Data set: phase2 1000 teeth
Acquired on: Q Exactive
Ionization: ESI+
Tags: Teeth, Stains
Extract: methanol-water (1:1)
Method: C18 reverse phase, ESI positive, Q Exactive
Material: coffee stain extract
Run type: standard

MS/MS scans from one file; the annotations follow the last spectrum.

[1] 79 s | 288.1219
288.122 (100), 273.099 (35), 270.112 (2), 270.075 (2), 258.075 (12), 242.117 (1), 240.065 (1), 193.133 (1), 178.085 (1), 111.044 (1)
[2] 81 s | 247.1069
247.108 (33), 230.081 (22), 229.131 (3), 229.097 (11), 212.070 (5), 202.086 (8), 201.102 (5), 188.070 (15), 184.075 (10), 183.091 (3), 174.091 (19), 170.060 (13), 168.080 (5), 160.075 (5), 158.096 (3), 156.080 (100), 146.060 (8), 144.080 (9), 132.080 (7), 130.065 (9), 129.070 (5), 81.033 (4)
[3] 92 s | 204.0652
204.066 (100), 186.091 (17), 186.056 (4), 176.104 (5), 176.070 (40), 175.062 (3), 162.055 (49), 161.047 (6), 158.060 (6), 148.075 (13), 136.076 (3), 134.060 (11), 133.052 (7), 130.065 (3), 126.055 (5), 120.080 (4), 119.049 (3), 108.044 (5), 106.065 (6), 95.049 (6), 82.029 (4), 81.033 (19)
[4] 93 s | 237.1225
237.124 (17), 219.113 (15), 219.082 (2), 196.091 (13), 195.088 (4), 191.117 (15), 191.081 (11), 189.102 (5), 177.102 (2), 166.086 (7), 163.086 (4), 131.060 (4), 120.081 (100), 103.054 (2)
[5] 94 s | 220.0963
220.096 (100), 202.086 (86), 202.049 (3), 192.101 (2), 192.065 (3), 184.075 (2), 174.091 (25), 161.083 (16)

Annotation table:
1 (288.1219): C16H18NO4+; most likely C16H17NO4 as [M+H]+. No structure assigned.
Peaks:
258.075 C14H12NO4+ (loss of C2H6)
270.112 C16H16NO3+ (loss of H2O)
273.099 C15H15NO4+•
288.122 C16H18NO4+ precursor
2 (247.1069): C13H15N2O3+; most likely C13H14N2O3 as [M+H]+. No structure assigned.
Structure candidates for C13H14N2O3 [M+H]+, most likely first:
O=C(O)C1Cc2c([nH]c3ccccc23)C(CO)N1: 0.43
2-amino-5-(1H-indol-3-yl)-4-oxopentanoic acid, NC(CC(=O)Cc1c[nH]c2ccccc12)C(=O)O: 0.04
not listed: 0.53
Peaks:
129.070 C10H9+ (loss of C3H6N2O3)
130.065 C9H8N+ (loss of C4H7NO3)
132.080 C9H10N+ (loss of C4H5NO3)
144.080 C10H10N+ (loss of C3H5NO3)
146.060 C9H8NO+ (loss of C4H7NO2)
156.080 C11H10N+ (loss of C2H5NO3)
160.075 C10H10NO+ (loss of C3H5NO2)
168.080 C12H10N+ (loss of CH5NO3)
170.060 C11H8NO+ (loss of C2H7NO2)
174.091 C11H12NO+ (loss of C2H3NO2)
184.075 C12H10NO+ (loss of CH5NO2)
188.070 C11H10NO2+ (loss of C2H5NO)
201.102 C12H13N2O+ (loss of CH2O2)
202.086 C12H12NO2+ (loss of CH3NO)
212.070 C13H10NO2+ (loss of H2O + NH3)
229.097 C13H13N2O2+ (loss of H2O)
230.081 C13H12NO3+ (loss of NH3)
247.108 C13H15N2O3+ precursor
3 (204.0652): Composition C11H10NO3+; not identified further.
Peaks:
81.033 C5H5O+ (loss of C6H5NO2)
82.029 C4H4NO+ (loss of C7H6O2)
95.049 C6H7O+ (loss of C5H3NO2)
106.065 C7H8N+ (loss of C4H2O3)
108.044 C6H6NO+ (loss of C5H4O2)
119.049 C8H7O+ (loss of C3H3NO2)
120.080 C8H10N+ (loss of C3O3)
130.065 C9H8N+ (loss of C2H2O3)
133.052 C8H7NO+•
134.060 C8H8NO+ (loss of C3H2O2)
148.075 C9H10NO+ (loss of C2O2)
158.060 C10H8NO+ (loss of CH2O2)
161.047 C9H7NO2+•
162.055 C9H8NO2+ (loss of C2H2O)
176.070 C10H10NO2+ (loss of CO)
204.066 C11H10NO3+ precursor
4 (237.1225): C12H17N2O3+; most likely C12H16N2O3 as [M+H]+. No structure assigned. Class: Carboxylic acids and derivatives.
Structure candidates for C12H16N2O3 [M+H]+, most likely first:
2-(ethylcarbamoylamino)-3-phenylpropanoic acid, CCNC(=O)NC(Cc1ccccc1)C(=O)O: 0.14
Ala-phe, CC(N)C(=O)NC(Cc1ccccc1)C(=O)O: 0.11
beta-Ala-Phe, NCCC(=O)NC(Cc1ccccc1)C(=O)O: 0.05
not listed: 0.70
Peaks:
120.081 C8H10N+ (loss of C4H7NO3)
131.060 C8H7N2+ (loss of C4H10O3)
163.086 C9H11N2O+ (loss of C3H6O2)
166.086 C9H12NO2+ (loss of C3H5NO)
189.102 C11H13N2O+ (loss of CH4O2)
191.081 C10H11N2O2+ (loss of C2H6O)
191.117 C11H15N2O+ (loss of CH2O2)
219.113 C12H15N2O2+ (loss of H2O)
237.124 C12H17N2O3+ precursor
5 (220.0963): Composition C12H14NO3+; not identified further.
Peaks:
161.083 C10H11NO+•
174.091 C11H12NO+ (loss of CH2O2)
202.086 C12H12NO2+ (loss of H2O)
220.096 C12H14NO3+ precursor
